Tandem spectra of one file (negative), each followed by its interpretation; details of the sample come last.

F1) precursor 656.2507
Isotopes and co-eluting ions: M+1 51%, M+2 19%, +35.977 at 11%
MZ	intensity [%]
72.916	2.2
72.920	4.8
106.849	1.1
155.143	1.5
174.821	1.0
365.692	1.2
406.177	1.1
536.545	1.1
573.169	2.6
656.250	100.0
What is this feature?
No confident match or formula. Retention time: 13.9 min. CE 30.

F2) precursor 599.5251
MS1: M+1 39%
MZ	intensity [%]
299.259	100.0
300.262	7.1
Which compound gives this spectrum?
The ion is C36H71O6-. (p = 0.99). Retention time: 13.9 min. CE 30.

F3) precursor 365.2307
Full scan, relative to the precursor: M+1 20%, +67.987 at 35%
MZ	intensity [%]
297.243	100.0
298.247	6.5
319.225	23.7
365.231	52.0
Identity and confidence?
The ion is C19H34NaO5-. Another ion of the same compound would help confirm this. (p = 0.98). Retention time: 14.1 min. CE 30.

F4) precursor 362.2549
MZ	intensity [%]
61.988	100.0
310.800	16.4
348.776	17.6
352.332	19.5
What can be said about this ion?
The ion is C18H36NO6-. (p = 0.94). Retention time: 14.0 min. CE 30.

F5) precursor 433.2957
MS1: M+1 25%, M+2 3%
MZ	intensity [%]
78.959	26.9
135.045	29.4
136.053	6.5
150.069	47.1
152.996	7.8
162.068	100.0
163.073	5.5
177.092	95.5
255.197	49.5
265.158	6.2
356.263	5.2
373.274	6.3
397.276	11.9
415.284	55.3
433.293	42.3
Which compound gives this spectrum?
The ion is C26H41O5-. (p = 0.98). Retention time: 14.0 min. CE 30.

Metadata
MS platform: Thermo Scientific Q Exactive Plus
Repository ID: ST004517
